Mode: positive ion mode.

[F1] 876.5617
67.055 16.4 <C5H7+>; 71.086 16.9 <C5H11+>; 81.071 15.9 <C6H9+>; 91.055 17.0 <C7H7+>; 93.071 12.3 <C7H9+>; 95.086 22.5 <C7H11+>; 184.074 23.0; 313.274 34.4 <C19H37O3+>; 599.505 100.0 <C39H67O4+>; 600.508 29.3
-> Level 3: PI 36:4 | C45H79O13P | [M+NH4]+. Only the total of carbons and double bonds is known. RT 609 s.

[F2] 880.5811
67.055 7.6 <C5H7+>; 69.071 5.7 <C5H9+>; 81.071 7.5 <C6H9+>; 86.097 23.6 <C5H12N+>; 95.086 5.9 <C7H11+>; 125.000 12.7; 184.074 100.0; 185.077 10.8; 603.536 35.6; 604.538 11.0
-> The ion is C50H84NNaO8P+. Likely class: Glycerophospholipids. This ion alone may not settle the call. RT 732 s.

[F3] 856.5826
71.074 3.8; 86.097 37.5 <C5H12N+>; 95.086 3.8; 125.000 10.1; 146.982 28.5 <C2H5NaO4P+>; 184.074 100.0; 185.077 5.9; 673.518 11.8; 797.506 9.5; 856.583 27.2 <C48H84NNaO8P+ (precursor)>
-> The ion is C48H84NNaO8P+. This ion alone may not settle the call. RT 762 s.

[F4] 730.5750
59.061 22.6; 69.071 10.7 <C5H9+>; 81.071 10.0 <C6H9+>; 86.097 16.9 <C5H12N+>; 95.086 11.1 <C7H11+>; 102.128 24.1 <C6H16N+>; 125.000 10.3 <C2H6O4P+>; 184.074 100.0; 339.290 39.8 <C21H39O3+>; 392.293 12.0 <C20H43NO4P+>
-> The ion is C41H81NO7P+. Likely class: Glycerophospholipids. RT 830 s.

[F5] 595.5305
57.071 27.5 <C4H9+>; 69.071 31.0 <C5H9+>; 71.086 31.8 <C5H11+>; 81.071 34.4 <C6H9+>; 83.086 31.8 <C6H11+>; 95.086 44.6 <C7H11+>; 313.274 49.1 <C19H37O3+>; 339.290 33.1 <C21H39O3+>; 577.520 100.0 <C37H69O4+>; 578.523 28.2
-> Likely formula C37H70O5 ([M+H]+, ion C37H71O5+). RT 836 s.

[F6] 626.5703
57.071 34.2 <C4H9+>; 59.061 61.6; 69.071 29.1 <C5H9+>; 71.086 39.1 <C5H11+>; 73.029 29.7 <C3H5O2+>; 81.071 37.5 <C6H9+>; 95.086 45.4 <C7H11+>; 327.290 94.1 <C20H39O3+>; 339.289 72.0 <C21H39O3+>; 591.535 100.0 <C38H71O4+>
-> The ion is C38H76NO5+. RT 854 s.

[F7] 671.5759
81.071 36.8 <C6H9+>; 95.086 40.5 <C7H11+>; 109.102 29.8 <C8H13+>; 135.117 24.1 <C10H15+>; 147.117 37.5 <C11H15+>; 149.133 17.7 <C11H17+>; 161.133 37.9 <C12H17+>; 175.148 20.6 <C13H19+>; 369.352 100.0 <C27H45+>; 370.355 21.8
-> The ion is C42H80KO3+. This ion alone may not settle the call. RT 905 s.

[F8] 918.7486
67.055 83.0 <C5H7+>; 79.055 46.3 <C6H7+>; 81.071 100.0 <C6H9+>; 91.055 58.4 <C7H7+>; 93.071 56.4 <C7H9+>; 95.086 75.6 <C7H11+>; 119.086 37.1 <C9H11+>; 121.102 37.3 <C9H13+>; 597.489 53.8 <C39H65O4+>; 599.505 45.7 <C39H67O4+>
-> The ion is C59H100NO6+. RT 926 s.

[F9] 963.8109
81.071 8.4 <C6H9+>; 84.912 10.9; 88.113 100.0 <C5H14N+>; 91.927 12.4; 91.933 40.7; 95.086 6.2 <C7H11+>; 132.139 6.0 <C7H18NO+>; 132.906 20.1; 750.091 6.7; 827.684 6.2
-> The ion is C61H107N2O6+. This ion alone may not settle the call. RT 966 s.

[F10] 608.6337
57.071 11.3 <C4H9+>; 58.066 6.0 <C3H8N+>; 71.086 12.0 <C5H11+>; 76.040 9.7 <C2H6NO2+>; 85.102 3.1 <C6H13+>; 88.040 5.7 <C3H6NO2+>; 296.331 5.0 <C20H42N+>; 328.319 8.0; 356.351 8.0 <C22H46NO2+>; 608.633 100.0 <C40H82NO2+ (precursor)>
-> Ion formula probably C40H82NO2+. RT 1014 s.

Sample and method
Organism or sample type: Homo sapiens
Instrument: Q-Exactive
Preparation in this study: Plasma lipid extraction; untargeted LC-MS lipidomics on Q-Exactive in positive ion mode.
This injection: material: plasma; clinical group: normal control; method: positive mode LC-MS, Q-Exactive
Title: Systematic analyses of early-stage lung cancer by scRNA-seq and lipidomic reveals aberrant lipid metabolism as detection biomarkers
